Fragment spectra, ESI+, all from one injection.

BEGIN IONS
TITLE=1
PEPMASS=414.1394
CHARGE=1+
85.029 22 C4H5O2+
97.029 20 C5H5O2+
99.044 28 C5H7O2+
101.060 19 C5H9O2+
111.044 30 C6H7O2+
115.039 12 C5H7O3+
125.060 14 C7H9O2+
127.039 21 C6H7O3+
143.071 20 C7H11O3+
169.050 17 C8H9O4+
193.051 17 C10H9O4+
243.102 16 C15H15O3+
245.082 13 C14H13O4+
259.097 17 C15H15O4+
269.081 12 C16H13O4+
271.096 20 C16H15O4+
287.092 24 C16H15O5+
289.108 13
297.112 14
305.102 23 C16H17O6+
315.087 31 C17H15O6+
315.124 25
333.098 56 C17H17O7+
333.135 17
343.082 16 C18H15O7+
343.118 19
351.072 16 C16H15O9+
351.110 29
361.091 46
361.132 32
378.120 16
379.102 100 C18H19O9+
379.141 27
396.129 22 C18H22NO9+
397.114 76 C18H21O10+
414.139 25 precursor
END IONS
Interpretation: Composition C18H24NO10+; not identified further. Confidence 0.99. RT = 106 s

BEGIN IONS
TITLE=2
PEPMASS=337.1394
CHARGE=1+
81.034 3 C5H5O+
83.049 4 C5H7O+
85.028 4 C4H5O2+
87.044 3 C4H7O2+
95.049 4 C6H7O+
97.065 3 C6H9O+
99.044 5 C5H7O2+
101.060 5 C5H9O2+
105.070 3 C8H9+
109.065 3 C7H9O+
110.060 4 C6H8NO+
111.044 5 C6H7O2+
119.086 3 C9H11+
125.060 3 C7H9O2+
139.039 4 C7H7O3+
147.080 3 C10H11O+
153.055 3 C8H9O3+
157.101 3 C12H13+
169.050 5 C8H9O4+
259.105 2
273.122 4 C12H19NO6+•
274.108 3 C15H16NO4+
275.139 6 C15H19N2O3+
277.117 4
291.096 4
291.133 8 C15H19N2O4+
292.121 3
293.151 3
301.118 7 C16H17N2O4+
302.103 3 C16H16NO5+
305.113 3 C15H17N2O5+
319.092 9
319.129 29 C16H19N2O5+
319.164 6
320.119 8
337.140 100 precursor
END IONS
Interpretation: C16H21N2O6+; most likely C16H20N2O6 as [M+H]+. No structure assigned. Confidence 0.85. RT = 110 s

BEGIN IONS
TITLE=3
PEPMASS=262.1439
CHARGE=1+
82.065 2 C5H8N+
97.065 2 C6H9O+
98.060 3 C5H8NO+
102.055 2 C4H8NO2+
110.060 2 C6H8NO+
111.044 2 C6H7O2+
124.076 2 C7H10NO+
125.060 4 C7H9O2+
126.055 22 C6H8NO2+
126.091 2 C7H12NO+
128.071 2 C6H10NO2+
130.086 2 C6H12NO2+
142.050 4 C6H8NO3+
142.086 2 C7H12NO2+
150.055 3 C8H8NO2+
152.071 5 C8H10NO2+
153.055 4 C8H9O3+
157.086 2 C8H13O3+
167.071 2 C9H11O3+
168.065 12 C8H10NO3+
170.081 4 C8H12NO3+
181.085 2 C10H13O3+
184.097 3 C9H14NO3+
186.076 2
188.092 2
202.108 8
209.081 3
212.092 6
216.102 2 C13H14NO2+
220.118 10
227.092 4
244.024 2
244.096 2
244.114 3
244.135 2
262.144 100 precursor
END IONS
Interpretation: Composition C15H20NO3+; not identified further. Confidence 0.91. RT = 100 s

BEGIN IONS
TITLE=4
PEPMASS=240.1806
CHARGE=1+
81.034 9 C5H5O+
85.029 6 C4H5O2+
87.044 8 C4H7O2+
89.060 56 C4H9O2+
90.063 4
95.050 4 C6H7O+
97.029 7 C5H5O2+
99.044 12 C5H7O2+
101.060 4
103.039 10 C4H7O3+
107.070 4 C4H11O3+
111.044 7 C6H7O2+
113.060 7 C6H9O2+
127.039 13
129.055 4
133.086 31
141.054 9
150.091 6
151.096 7 C6H15O4+
159.065 13
166.087 6
173.081 10
176.105 4
177.112 5 C8H17O4+
178.086 5
191.091 4
194.081 8
194.117 4
195.123 100 C8H19O5+
204.066 5
204.101 8
208.059 4
222.076 17
222.110 14
222.146 5
223.107 5
END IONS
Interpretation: C10H26NO5+; most likely C10H22O5 as [M+NH4]+. No structure assigned. Confidence 0.91. RT = 105 s

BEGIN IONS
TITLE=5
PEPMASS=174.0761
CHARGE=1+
82.029 3
86.060 9 C4H8NO+
88.076 6 C4H10NO+
96.044 12 C5H6NO+
98.060 2
100.039 35 C4H6NO2+
114.055 17 C5H8NO2+
118.050 3
128.071 54 C6H10NO2+
132.066 100 C5H10NO3+
142.050 31 C6H8NO3+
156.066 16 C7H10NO3+
174.076 11 precursor
END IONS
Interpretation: C7H12NO4+; most likely C7H11NO4 as [M+H]+. No structure assigned. Class: Carboxylic acids and derivatives. Confidence 1.00. RT = 98 s

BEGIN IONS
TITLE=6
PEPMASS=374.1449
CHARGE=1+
159.081 13 C11H11O+
163.076 15 C10H11O2+
175.076 14 C11H11O2+
187.075 14 C12H11O2+
191.070 15 C11H11O3+
201.091 17 C13H13O2+
203.106 16 C13H15O2+
205.085 19
219.102 13 C13H15O3+
221.081 13 C12H13O4+
229.085 20 C14H13O3+
231.102 19 C14H15O3+
233.082 22 C13H13O4+
247.061 15 C13H11O5+
247.096 34 C14H15O4+
251.091 13 C13H15O5+
257.082 24 C15H13O4+
265.106 17
275.056 14 C14H11O6+
275.092 54 C15H15O5+
275.128 13
279.087 12 C14H15O6+
293.066 35 C14H13O7+
293.103 61 C15H17O6+
303.087 31 C16H15O6+
303.123 18
311.076 31 C14H15O8+
311.113 32 C15H19O7+
321.060 26
321.097 95 C16H17O7+
321.134 25
339.071 50
339.108 100 C16H19O8+
339.145 15
357.077 27
357.118 43 C16H21O9+
END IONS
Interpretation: C16H24NO9+; most likely C16H20O9 as [M+NH4]+. No structure assigned. Confidence 0.99. RT = 108 s

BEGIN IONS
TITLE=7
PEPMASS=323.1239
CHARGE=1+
83.049 4 C5H7O+
85.029 6 C4H5O2+
85.065 3 C5H9O+
87.044 6 C4H7O2+
95.049 5 C6H7O+
97.029 4 C5H5O2+
99.044 4 C5H7O2+
101.060 4 C5H9O2+
109.065 4 C7H9O+
111.044 6 C6H7O2+
122.060 4 C7H8NO+
137.060 4 C8H9O2+
145.101 3 C11H13+
161.096 3 C11H13O+
173.096 3 C12H13O+
216.102 3 C13H14NO2+
233.128 3 C13H17N2O2+
234.113 4 C13H16NO3+
243.142 3
259.107 5 C14H15N2O3+
260.093 5 C14H14NO4+
261.124 6 C14H17N2O3+
262.108 3 C14H16NO4+
263.102 5 C13H15N2O4+
277.118 14 C14H17N2O4+
278.104 4
279.134 5 C14H19N2O4+
287.103 9 C15H15N2O4+
287.136 4
291.098 5 C14H15N2O5+
305.077 5
305.113 34 C15H17N2O5+
305.148 14
306.096 7
306.141 6
323.124 100 precursor
END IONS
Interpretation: Composition C15H19N2O6+; not identified further. Confidence 0.99. RT = 100 s

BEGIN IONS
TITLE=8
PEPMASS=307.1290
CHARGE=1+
81.034 2 C5H5O+
83.049 3 C5H7O+
85.029 4 C4H5O2+
95.050 3 C6H7O+
97.065 2 C6H9O+
99.044 3 C5H7O2+
101.060 2 C5H9O2+
105.070 2 C8H9+
109.065 2 C7H9O+
111.044 3 C6H7O2+
113.060 2 C6H9O2+
126.055 5 C6H8NO2+
133.101 2 C10H13+
135.080 2 C9H11O+
137.060 2 C8H9O2+
145.101 2 C11H13+
147.081 2 C10H11O+
152.071 2 C8H10NO2+
157.101 2 C12H13+
168.065 7 C8H10NO3+
173.096 3 C12H13O+
187.112 2 C13H15O+
220.118 2
243.140 2
244.118 2
245.129 5 C14H17N2O2+
246.113 2 C14H16NO3+
261.123 4 C14H17N2O3+
262.130 5 C14H18N2O3+•
263.141 3
271.106 3
289.083 2
289.118 17 C15H17N2O4+
289.153 5
290.103 3 C15H16NO5+
307.130 100 precursor
END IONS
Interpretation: Composition C15H19N2O5+; not identified further. Confidence 0.99. RT = 105 s

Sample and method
Source given for the study: environmental samples
Instrument: Q Exactive
Study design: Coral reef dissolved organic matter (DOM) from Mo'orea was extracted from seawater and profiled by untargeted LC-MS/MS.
Setting: coral reef, Mo'orea
Method: Q Exactive LC-MS/MS, PPL extract
Material: seawater DOM (PPL extract)
Study: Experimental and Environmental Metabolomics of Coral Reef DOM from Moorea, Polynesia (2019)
